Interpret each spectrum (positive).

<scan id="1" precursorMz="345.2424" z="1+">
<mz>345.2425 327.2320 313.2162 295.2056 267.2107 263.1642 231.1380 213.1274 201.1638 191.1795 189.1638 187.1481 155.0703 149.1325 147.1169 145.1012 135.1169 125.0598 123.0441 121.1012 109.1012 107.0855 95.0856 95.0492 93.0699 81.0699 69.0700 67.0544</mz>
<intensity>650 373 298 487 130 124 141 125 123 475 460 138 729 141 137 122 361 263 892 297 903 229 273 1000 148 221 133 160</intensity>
<label>"precursor" "C22H31O2+ loss of H2O" "C21H29O2+ loss of CH4O" "C21H27O+ loss of CH6O2" "C20H27+ loss of C2H6O3" "C16H23O3+ loss of C6H10" "C15H19O2+" "C15H17O+" "C15H21+" "C14H23+" "C14H21+" "C14H19+" "C8H11O3+" "C11H17+" "C11H15+" "C11H13+" "C10H15+" "C7H9O2+" "C7H7O2+" "C9H13+" "C8H13+" "C8H11+" "C7H11+" "C6H7O+" "C7H9+" "C6H9+" "C5H9+" "C5H7+"</label>
</scan>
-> Composition C22H33O3+; not identified further. Class: Prenol lipids. May be an in-source fragment. Estimated probability 1.00. tR 441 s.

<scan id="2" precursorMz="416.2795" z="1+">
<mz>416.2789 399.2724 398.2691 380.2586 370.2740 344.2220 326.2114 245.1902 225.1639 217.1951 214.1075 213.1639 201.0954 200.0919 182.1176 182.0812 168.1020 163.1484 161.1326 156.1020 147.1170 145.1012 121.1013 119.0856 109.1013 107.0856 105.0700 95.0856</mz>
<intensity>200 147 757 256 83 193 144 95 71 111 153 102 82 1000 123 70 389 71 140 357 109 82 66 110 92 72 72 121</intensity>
<label>"precursor" "" "C25H36NO3+ loss of H2O" "C25H34NO2+ loss of 2 H2O" "C24H36NO2+ loss of CH2O2" "C21H30NO3+ loss of C4H8O" "C21H28NO2+ loss of C4H10O2" "" "C17H21+" "C16H25+" "C10H16NO4+" "C16H21+" "" "C9H14NO4+" "C10H16NO2+" "C9H12NO3+" "C9H14NO2+" "C12H19+" "C12H17+" "C8H14NO2+" "C11H15+" "C11H13+" "C9H13+" "C9H11+" "C8H13+" "C8H11+" "C8H9+" "C7H11+"</label>
</scan>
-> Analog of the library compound (CCC(C)c1c(O)c(C(=O)C2C3C(C)CC(C)CC3C=CC2C2(C)OC2C)c(O)n1C); mass difference -14.0157, -CH2. Likely C25H37NO4, observed as [M+H]+. Likely change: one CH2 fewer (demethylated form or lower homolog). Treat the relationship as a lead only. tR 442 s.

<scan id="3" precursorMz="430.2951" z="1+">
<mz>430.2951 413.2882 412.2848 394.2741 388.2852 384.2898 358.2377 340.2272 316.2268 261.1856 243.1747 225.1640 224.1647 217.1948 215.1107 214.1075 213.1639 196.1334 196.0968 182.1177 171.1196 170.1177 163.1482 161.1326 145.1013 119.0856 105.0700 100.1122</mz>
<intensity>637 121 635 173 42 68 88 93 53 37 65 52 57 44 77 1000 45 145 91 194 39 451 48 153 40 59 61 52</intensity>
<label>"precursor" "" "C26H38NO3+ loss of H2O" "C26H36NO2+ loss of 2 H2O" "C24H38NO3+ loss of C2H2O" "C25H38NO2+ loss of CH2O2" "C22H32NO3+ (*C1C=CC2CC(C)CC(C)C2C1C(=O)c1c(O)c(C(C)CC)n(C)c1O)" "C22H30NO2+ loss of C4H10O2" "C20H30NO2+" "C17H25O2+ (*C(=O)C1C2C(C)CC(C)CC2C=CC1C1(C)OC1C)" "C17H23O+" "C17H21+" "C13H22NO2+" "C16H25+" "" "C10H16NO4+" "C16H21+" "C11H18NO2+" "C10H14NO3+ (*C(=O)c1c(O)c(C(C)CC)n(C)c1O)" "C10H16NO2+" "" "C9H16NO2+ (*c1c(O)c(C(C)CC)n(C)c1O)" "C12H19+" "C12H17+" "C11H13+" "C9H11+" "C8H9+" "C6H14N+"</label>
</scan>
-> Level 2: C26H39NO4 | [M+H]+ | CCC(C)c1c(O)c(C(=O)C2C3C(C)CC(C)CC3C=CC2C2(C)OC2C)c(O)n1C. tR 443 s.

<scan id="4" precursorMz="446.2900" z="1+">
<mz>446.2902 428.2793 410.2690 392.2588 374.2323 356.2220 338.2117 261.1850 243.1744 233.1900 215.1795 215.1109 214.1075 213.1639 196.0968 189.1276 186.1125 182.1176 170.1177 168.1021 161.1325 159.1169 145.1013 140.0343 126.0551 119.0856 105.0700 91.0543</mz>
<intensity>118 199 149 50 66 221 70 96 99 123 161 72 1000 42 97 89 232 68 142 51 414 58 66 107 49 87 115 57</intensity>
<label>"precursor" "C26H38NO4+ loss of H2O" "C26H36NO3+ loss of 2 H2O" "" "C22H32NO4+ loss of C4H8O" "C22H30NO3+ loss of C4H10O2" "" "C17H25O2+" "C17H23O+" "C16H25O+" "C16H23+" "" "C10H16NO4+" "C16H21+" "C10H14NO3+" "C13H17O+" "C9H16NO3+" "C10H16NO2+" "C9H16NO2+" "C9H14NO2+" "C12H17+" "C12H15+" "C11H13+" "C6H6NO3+" "" "C9H11+" "C8H9+" "C7H7+"</label>
</scan>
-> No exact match. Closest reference: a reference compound, CCC(C)c1c(O)c(C(=O)C2C3C(C)CC(C)CC3C=CC2C2(C)OC2C)c(O)n1C ([M+H]+ 430.2952), shifted by +15.9949 (+O). Likely C26H39NO5, observed as [M+H]+. Treat the relationship as a lead only. tR 443 s.

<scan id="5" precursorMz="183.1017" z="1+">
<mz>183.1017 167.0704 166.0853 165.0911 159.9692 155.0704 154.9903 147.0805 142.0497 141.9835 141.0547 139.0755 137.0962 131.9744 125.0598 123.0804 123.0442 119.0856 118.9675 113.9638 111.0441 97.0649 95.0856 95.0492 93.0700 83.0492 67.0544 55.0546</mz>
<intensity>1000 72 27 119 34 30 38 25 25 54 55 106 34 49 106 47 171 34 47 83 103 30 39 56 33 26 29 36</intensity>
<label>"precursor" "C9H11O3+ loss of CH4" "" "C10H13O2+ loss of H2O" "" "C8H11O3+ loss of C2H4" "" "C10H11O+ loss of 2 H2O" "" "" "C7H9O3+ loss of C3H6" "C8H11O2+ loss of C2H4O" "C9H13O+ loss of CH2O2" "" "C7H9O2+ loss of C3H6O" "C8H11O+ loss of C2H4O2" "C7H7O2+ loss of C3H8O" "C9H11+ loss of CH2O2 + H2O" "" "" "C6H7O2+ loss of C4H8O" "C6H9O+ loss of C4H6O2" "C7H11+ loss of C3H4O3" "C6H7O+ loss of C4H8O2" "C7H9+ loss of C3H6O3" "C5H7O+" "C5H7+" "C4H7+"</label>
</scan>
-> Composition C10H15O3+; not identified further. Estimated probability 1.00. tR 446 s.

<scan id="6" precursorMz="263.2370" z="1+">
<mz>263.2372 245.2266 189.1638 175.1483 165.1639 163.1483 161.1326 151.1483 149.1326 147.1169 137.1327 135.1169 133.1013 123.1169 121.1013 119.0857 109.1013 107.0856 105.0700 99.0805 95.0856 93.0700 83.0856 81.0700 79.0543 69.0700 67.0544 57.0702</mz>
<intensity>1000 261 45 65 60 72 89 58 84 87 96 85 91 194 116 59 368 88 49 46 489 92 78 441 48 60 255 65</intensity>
<label>"precursor" "C18H29+ loss of H2O" "C14H21+ loss of C4H10O" "C13H19+ loss of C5H12O" "C12H21+ loss of C6H10O" "C12H19+" "C12H17+" "C11H19+" "C11H17+" "C11H15+" "C10H17+" "C10H15+" "C10H13+" "C9H15+" "C9H13+" "C9H11+" "C8H13+" "C8H11+" "C8H9+" "C6H11O+" "C7H11+" "C7H9+" "C6H11+" "C6H9+" "C6H7+" "C5H9+" "C5H7+" "C4H9+"</label>
</scan>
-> Composition C18H31O+; not identified further. Class: Fatty Acyls. May be an in-source fragment. Estimated probability 1.00. tR 447 s.

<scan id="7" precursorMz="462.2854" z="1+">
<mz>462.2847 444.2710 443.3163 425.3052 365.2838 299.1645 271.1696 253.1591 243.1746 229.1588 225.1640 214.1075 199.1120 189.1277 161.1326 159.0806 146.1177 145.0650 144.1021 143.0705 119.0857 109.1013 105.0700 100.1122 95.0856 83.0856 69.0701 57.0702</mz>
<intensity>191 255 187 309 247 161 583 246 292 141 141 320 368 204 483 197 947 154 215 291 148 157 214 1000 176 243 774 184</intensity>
<label>"precursor" "" "" "" "" "C19H23O3+" "C18H23O2+" "C18H21O+" "C17H23O+" "C16H21O+" "C17H21+" "C10H16NO4+" "C14H15O+" "C13H17O+" "C12H17+" "C11H11O+" "C7H16NO2+" "C10H9O+" "C7H14NO2+" "C7H11O3+" "C9H11+" "C8H13+" "C8H9+" "C6H14N+" "C7H11+" "C6H11+" "C5H9+" "C4H9+"</label>
</scan>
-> Composition C26H40NO6+; not identified further. Estimated probability 0.99. tR 449 s.

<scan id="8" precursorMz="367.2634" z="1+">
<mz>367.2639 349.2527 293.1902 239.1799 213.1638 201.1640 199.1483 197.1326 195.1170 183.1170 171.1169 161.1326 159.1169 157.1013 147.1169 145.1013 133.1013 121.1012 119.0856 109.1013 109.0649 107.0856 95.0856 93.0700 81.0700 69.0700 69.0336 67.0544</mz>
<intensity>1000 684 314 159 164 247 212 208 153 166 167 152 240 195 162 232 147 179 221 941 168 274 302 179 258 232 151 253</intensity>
<label>"precursor" "C25H33O+ loss of H2O" "C21H25O+ loss of C4H10O" "C18H23+" "C16H21+" "C15H21+" "C15H19+" "C15H17+" "C15H15+" "C14H15+" "C13H15+" "C12H17+" "C12H15+" "C12H13+" "C11H15+" "C11H13+" "C10H13+" "C9H13+" "C9H11+" "C8H13+" "C7H9O+" "C8H11+" "C7H11+" "C7H9+" "C6H9+" "C5H9+" "C4H5O+" "C5H7+"</label>
</scan>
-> Composition C25H35O2+; not identified further. Class: Prenol lipids. Estimated probability 1.00. tR 450 s.

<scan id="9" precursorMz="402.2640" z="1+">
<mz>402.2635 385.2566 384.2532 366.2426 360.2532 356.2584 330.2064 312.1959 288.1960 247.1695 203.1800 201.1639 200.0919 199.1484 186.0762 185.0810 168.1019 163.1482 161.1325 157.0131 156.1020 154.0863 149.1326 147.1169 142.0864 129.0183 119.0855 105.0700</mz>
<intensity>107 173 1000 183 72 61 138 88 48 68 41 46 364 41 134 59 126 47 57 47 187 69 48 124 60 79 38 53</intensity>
<label>"precursor" "" "C24H34NO3+ loss of H2O" "C24H32NO2+ loss of 2 H2O" "C22H34NO3+ loss of C2H2O" "C23H34NO2+ loss of CH2O2" "C20H28NO3+ loss of C4H8O" "C20H26NO2+ loss of C4H10O2" "C18H26NO2+" "C16H23O2+" "C15H23+" "C15H21+" "C9H14NO4+" "C15H19+" "C8H12NO4+" "C9H13O4+" "C9H14NO2+" "C12H19+" "C12H17+" "" "C8H14NO2+" "C8H12NO2+" "C11H17+" "C11H15+" "C7H12NO2+" "C5H5O4+" "" "C8H9+"</label>
</scan>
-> C24H36NO4+; most likely C24H35NO4 as [M+H]+. No structure assigned. Estimated probability 0.97. tR 451 s.

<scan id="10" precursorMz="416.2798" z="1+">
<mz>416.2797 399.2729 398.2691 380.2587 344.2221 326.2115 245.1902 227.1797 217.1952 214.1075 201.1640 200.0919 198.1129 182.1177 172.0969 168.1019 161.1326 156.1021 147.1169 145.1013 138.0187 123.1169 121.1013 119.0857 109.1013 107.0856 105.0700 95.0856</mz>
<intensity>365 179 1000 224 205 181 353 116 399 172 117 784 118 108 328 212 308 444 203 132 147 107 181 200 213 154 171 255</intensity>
<label>"precursor" "" "C25H36NO3+ loss of H2O" "C25H34NO2+ loss of 2 H2O" "C21H30NO3+ loss of C4H8O" "C21H28NO2+ loss of C4H10O2" "C17H25O+" "C17H23+" "C16H25+" "C10H16NO4+" "C15H21+" "C9H14NO4+" "C10H16NO3+" "C10H16NO2+" "C8H14NO3+" "C9H14NO2+" "C12H17+" "C8H14NO2+" "C11H15+" "C11H13+" "C6H4NO3+" "C9H15+" "C9H13+" "C9H11+" "C8H13+" "C8H11+" "C8H9+" "C7H11+"</label>
</scan>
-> C25H38NO4+; most likely C25H37NO4 as [M+H]+. No structure assigned. Estimated probability 0.95. tR 453 s.
Possible structures for C25H37NO4 [M+H]+ (probability): CC1CC(C)C2C(C=CC(C3(C)OC3C)C2C(=O)C2=C(O)C(C(C)C)N(C)C2=O)C1 0.13 | other 0.87

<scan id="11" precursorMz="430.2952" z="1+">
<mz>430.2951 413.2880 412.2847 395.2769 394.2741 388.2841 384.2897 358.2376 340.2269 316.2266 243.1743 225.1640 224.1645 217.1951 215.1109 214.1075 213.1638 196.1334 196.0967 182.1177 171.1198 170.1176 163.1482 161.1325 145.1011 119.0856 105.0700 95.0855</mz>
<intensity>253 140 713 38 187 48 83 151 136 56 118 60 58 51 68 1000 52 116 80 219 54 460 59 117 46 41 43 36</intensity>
<label>"precursor" "" "C26H38NO3+ loss of H2O" "" "C26H36NO2+ loss of 2 H2O" "C24H38NO3+ loss of C2H2O" "C25H38NO2+ loss of CH2O2" "C22H32NO3+ (*C1C=CC2CC(C)CC(C)C2C1C(=O)c1c(O)c(C(C)CC)n(C)c1O)" "C22H30NO2+ loss of C4H10O2" "C20H30NO2+" "C17H23O+" "C17H21+" "C13H22NO2+" "C16H25+" "" "C10H16NO4+" "C16H21+" "C11H18NO2+" "C10H14NO3+ (*C(=O)c1c(O)c(C(C)CC)n(C)c1O)" "C10H16NO2+" "" "C9H16NO2+ (*c1c(O)c(C(C)CC)n(C)c1O)" "C12H19+" "C12H17+" "C11H13+" "C9H11+" "C8H9+" "C7H11+"</label>
</scan>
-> C26H39NO4, [M+H]+, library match (level 2). SMILES Oc1c(C(=O)C2C3C(C)CC(C)CC3C=CC2C2(C)OC2C)c(O)n(C)c1C(C)CC. tR 453 s.

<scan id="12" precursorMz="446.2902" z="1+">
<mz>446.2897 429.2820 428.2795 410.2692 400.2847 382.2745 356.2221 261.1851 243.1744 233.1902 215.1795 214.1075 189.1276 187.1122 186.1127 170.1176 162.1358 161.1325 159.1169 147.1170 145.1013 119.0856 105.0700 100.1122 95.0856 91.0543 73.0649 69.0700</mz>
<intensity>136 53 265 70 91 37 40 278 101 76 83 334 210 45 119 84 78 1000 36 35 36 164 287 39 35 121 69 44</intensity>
<label>"precursor" "" "C26H38NO4+ loss of H2O" "C26H36NO3+ loss of 2 H2O" "C25H38NO3+ loss of CH2O2" "" "C22H30NO3+ loss of C4H10O2" "C17H25O2+" "C17H23O+" "C16H25O+" "C16H23+" "C10H16NO4+" "C13H17O+" "C13H15O+" "C9H16NO3+" "C9H16NO2+" "" "C12H17+" "" "" "" "C9H11+" "C8H9+" "" "" "C7H7+" "C4H9O+" "C5H9+"</label>
</scan>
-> Composition C26H40NO5+; not identified further. Estimated probability 0.99. tR 454 s.

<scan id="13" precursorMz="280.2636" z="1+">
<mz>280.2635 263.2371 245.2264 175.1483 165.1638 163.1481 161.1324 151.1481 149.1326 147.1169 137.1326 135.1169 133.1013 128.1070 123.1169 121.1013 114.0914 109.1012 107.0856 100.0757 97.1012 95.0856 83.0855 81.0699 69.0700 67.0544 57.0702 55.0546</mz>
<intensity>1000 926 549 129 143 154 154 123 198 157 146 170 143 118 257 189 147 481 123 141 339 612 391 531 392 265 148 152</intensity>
<label>"precursor" "C18H31O+ loss of NH3" "C18H29+ loss of H2O + NH3" "" "C12H21+" "C12H19+" "" "C11H19+" "C11H17+" "C11H15+" "C10H17+" "C10H15+" "C10H13+" "C7H14NO+" "C9H15+" "C9H13+" "C6H12NO+" "C8H13+" "C8H11+" "C5H10NO+" "C7H13+" "C7H11+" "C6H11+" "C6H9+" "C5H9+" "C5H7+" "C4H9+" "C4H7+"</label>
</scan>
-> Composition C18H34NO+; not identified further. Class: Fatty Acyls. Estimated probability 1.00. tR 455 s.

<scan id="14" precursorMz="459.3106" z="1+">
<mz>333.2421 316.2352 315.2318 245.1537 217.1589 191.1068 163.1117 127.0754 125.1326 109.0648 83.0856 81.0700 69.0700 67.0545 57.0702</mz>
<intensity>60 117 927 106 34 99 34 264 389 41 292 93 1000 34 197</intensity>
<label>"C21H33O3+" "" "C21H31O2+" "C16H21O2+" "" "C12H15O2+" "" "C7H11O2+" "C9H17+" "C7H9O+" "C6H11+" "C6H9+" "C5H9+" "" "C4H9+"</label>
</scan>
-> Composition C28H43O5+; not identified further. Class: Prenol lipids. Estimated probability 0.98. tR 455 s.

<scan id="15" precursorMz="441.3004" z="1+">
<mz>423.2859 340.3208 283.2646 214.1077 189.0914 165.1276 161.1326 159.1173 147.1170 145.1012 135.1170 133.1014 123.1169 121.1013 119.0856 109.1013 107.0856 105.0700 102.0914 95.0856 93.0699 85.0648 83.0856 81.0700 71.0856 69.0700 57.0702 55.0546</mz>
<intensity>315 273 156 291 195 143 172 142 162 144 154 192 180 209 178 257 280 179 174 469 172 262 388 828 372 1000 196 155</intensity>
<label>"" "" "" "" "C12H13O2+" "C11H17O+" "C12H17+" "C12H15+" "C11H15+" "C11H13+" "C10H15+" "C10H13+" "C9H15+" "C9H13+" "C9H11+" "C8H13+" "C8H11+" "C8H9+" "" "C7H11+" "C7H9+" "C5H9O+" "C6H11+" "C6H9+" "C5H11+" "C5H9+" "C4H9+" "C4H7+"</label>
</scan>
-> Composition C28H41O4+; not identified further. Estimated probability 0.99. tR 456 s.

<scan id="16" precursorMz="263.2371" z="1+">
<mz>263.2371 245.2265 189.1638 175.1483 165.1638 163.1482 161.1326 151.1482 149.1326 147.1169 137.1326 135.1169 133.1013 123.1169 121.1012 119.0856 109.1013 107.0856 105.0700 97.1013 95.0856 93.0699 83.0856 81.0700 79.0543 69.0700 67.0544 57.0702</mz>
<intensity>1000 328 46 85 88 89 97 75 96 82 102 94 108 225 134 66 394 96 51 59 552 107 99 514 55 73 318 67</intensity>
<label>"precursor" "C18H29+ loss of H2O" "C14H21+ loss of C4H10O" "C13H19+ loss of C5H12O" "C12H21+ loss of C6H10O" "C12H19+" "C12H17+" "C11H19+" "C11H17+" "C11H15+" "C10H17+" "C10H15+" "C10H13+" "C9H15+" "C9H13+" "C9H11+" "C8H13+" "C8H11+" "C8H9+" "C7H13+" "C7H11+" "C7H9+" "C6H11+" "C6H9+" "C6H7+" "C5H9+" "C5H7+" "C4H9+"</label>
</scan>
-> Composition C18H31O+; not identified further. Class: Fatty Acyls. Estimated probability 1.00. tR 457 s.

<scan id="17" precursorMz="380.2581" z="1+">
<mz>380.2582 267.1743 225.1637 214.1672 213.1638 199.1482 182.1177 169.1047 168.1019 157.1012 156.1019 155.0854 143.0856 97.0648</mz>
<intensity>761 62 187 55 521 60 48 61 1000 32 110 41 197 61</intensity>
<label>"precursor" "C19H23O+" "C17H21+" "" "C16H21+" "C15H19+" "C10H16NO2+" "" "C9H14NO2+" "" "C8H14NO2+" "C12H11+" "C11H11+" "C6H9O+"</label>
</scan>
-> Formula only (level 4): ion C25H34NO2+; adduct uncertain. tR 459 s.

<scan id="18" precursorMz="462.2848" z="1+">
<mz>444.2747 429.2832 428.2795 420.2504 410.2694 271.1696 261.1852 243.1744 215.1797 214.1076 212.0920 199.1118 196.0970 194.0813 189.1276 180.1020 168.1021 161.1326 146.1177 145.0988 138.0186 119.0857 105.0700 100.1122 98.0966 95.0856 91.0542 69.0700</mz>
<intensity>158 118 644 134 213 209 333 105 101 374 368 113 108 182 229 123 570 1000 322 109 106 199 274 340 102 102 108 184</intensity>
<label>"C26H38NO5+ loss of H2O" "" "" "C24H36O6+•" "" "C18H23O2+" "C17H25O2+" "C17H23O+" "C16H23+" "C10H16NO4+" "C10H14NO4+" "C14H15O+" "C10H14NO3+" "C10H12NO3+" "C13H17O+" "C10H14NO2+" "C9H14NO2+" "C12H17+" "C7H16NO2+" "" "C6H4NO3+" "C9H11+" "C8H9+" "C6H14N+" "C6H12N+" "C7H11+" "C7H7+" "C5H9+"</label>
</scan>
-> C26H40NO6+; most likely C26H39NO6 as [M+H]+. No structure assigned. Estimated probability 0.93. tR 460 s.

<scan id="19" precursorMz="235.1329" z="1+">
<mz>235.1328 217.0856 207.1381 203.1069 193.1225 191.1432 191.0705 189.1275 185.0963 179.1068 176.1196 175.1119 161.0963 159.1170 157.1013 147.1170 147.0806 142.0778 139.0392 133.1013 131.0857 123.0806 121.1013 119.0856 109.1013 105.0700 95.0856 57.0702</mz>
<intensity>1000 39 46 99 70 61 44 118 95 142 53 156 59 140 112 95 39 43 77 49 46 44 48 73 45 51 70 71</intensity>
<label>"precursor" "" "C13H19O2+ loss of CO" "C13H15O2+ loss of CH4O" "C12H17O2+ loss of C2H2O" "C13H19O+ loss of CO2" "C11H11O3+ loss of C3H8" "C13H17O+ loss of CH2O2" "C13H13O+ loss of CH6O2" "C11H15O2+ loss of C3H4O" "C12H16O+•" "C12H15O+ loss of C2H4O2" "C11H13O+ loss of C3H6O2" "C12H15+ loss of C2H4O3" "C12H13+ loss of C2H6O3" "C11H15+ loss of C3H4O3" "C10H11O+ loss of C4H8O2" "C11H10+•" "C7H7O3+ loss of C7H12" "C10H13+" "C10H11+" "C8H11O+" "C9H13+" "C9H11+" "C8H13+" "C8H9+" "C7H11+" "C4H9+"</label>
</scan>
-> Composition C14H19O3+; not identified further. Estimated probability 1.00. tR 460 s.

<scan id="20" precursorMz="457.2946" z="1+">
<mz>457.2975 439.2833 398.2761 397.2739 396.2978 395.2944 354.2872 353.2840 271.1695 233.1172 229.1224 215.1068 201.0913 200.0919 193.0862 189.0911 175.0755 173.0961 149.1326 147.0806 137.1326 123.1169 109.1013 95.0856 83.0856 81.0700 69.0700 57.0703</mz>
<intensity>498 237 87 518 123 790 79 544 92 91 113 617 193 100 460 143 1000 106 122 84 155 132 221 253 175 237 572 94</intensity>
<label>"precursor" "C28H39O4+ loss of H2O" "" "C26H37O3+ loss of C2H4O2" "" "C27H39O2+ loss of CH2O3" "" "C25H37O+" "C18H23O2+" "C14H17O3+" "C15H17O2+" "C14H15O2+" "C13H13O2+" "" "C11H13O3+" "C12H13O2+" "C11H11O2+" "C12H13O+" "C11H17+" "C10H11O+" "C10H17+" "C9H15+" "C8H13+" "C7H11+" "C6H11+" "C6H9+" "C5H9+" "C4H9+"</label>
</scan>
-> Best ion formula, uncertain: C28H41O5+. Estimated probability 0.81. tR 461 s.

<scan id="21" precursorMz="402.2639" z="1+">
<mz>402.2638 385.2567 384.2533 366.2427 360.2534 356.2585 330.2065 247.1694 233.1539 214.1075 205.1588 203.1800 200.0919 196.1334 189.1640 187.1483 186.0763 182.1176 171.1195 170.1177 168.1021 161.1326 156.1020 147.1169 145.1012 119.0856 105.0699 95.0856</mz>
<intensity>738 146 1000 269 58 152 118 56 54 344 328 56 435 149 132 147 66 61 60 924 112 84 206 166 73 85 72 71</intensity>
<label>"precursor" "" "C24H34NO3+ loss of H2O" "C24H32NO2+ loss of 2 H2O" "C22H34NO3+ loss of C2H2O" "C23H34NO2+ loss of CH2O2" "C20H28NO3+ loss of C4H8O" "C16H23O2+" "C15H21O2+" "C10H16NO4+" "C14H21O+" "C15H23+" "C9H14NO4+" "C11H18NO2+" "C14H21+" "C14H19+" "C8H12NO4+" "C10H16NO2+" "" "C9H16NO2+" "C9H14NO2+" "C12H17+" "C8H14NO2+" "C11H15+" "C11H13+" "C9H11+" "C8H9+" "C7H11+"</label>
</scan>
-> C24H36NO4+; most likely C24H35NO4 as [M+H]+. No structure assigned. Estimated probability 0.93. tR 462 s.

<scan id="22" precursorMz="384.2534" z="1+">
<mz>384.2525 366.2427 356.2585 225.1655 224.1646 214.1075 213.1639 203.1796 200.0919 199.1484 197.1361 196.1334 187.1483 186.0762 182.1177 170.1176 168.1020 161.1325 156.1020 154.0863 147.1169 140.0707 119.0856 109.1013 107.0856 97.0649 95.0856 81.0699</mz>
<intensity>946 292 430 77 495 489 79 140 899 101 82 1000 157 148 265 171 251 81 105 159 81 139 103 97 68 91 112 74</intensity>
<label>"precursor" "C24H32NO2+ loss of H2O" "C23H34NO2+ loss of CO" "" "C13H22NO2+" "" "C16H21+" "C15H23+" "" "C15H19+" "" "C11H18NO2+" "C14H19+" "" "C10H16NO2+" "C9H16NO2+" "C9H14NO2+" "C12H17+" "C8H14NO2+" "C8H12NO2+" "C11H15+" "C7H10NO2+" "C9H11+" "C8H13+" "C8H11+" "C6H9O+" "C7H11+" "C6H9+"</label>
</scan>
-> Composition C24H34NO3+; not identified further. Another ion of the same compound would help confirm this. Estimated probability 0.96. tR 462 s.

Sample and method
Source: Alternaria
MS platform: Q Exactive
Study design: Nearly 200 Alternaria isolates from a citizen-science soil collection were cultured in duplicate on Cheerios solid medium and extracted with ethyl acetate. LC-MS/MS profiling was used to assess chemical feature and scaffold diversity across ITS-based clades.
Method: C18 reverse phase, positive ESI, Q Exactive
Extract: ethyl acetate
Material: fungal culture extract
Time: 3 weeks
Project: Chemical and Genetic Fungal Diversity
MassIVE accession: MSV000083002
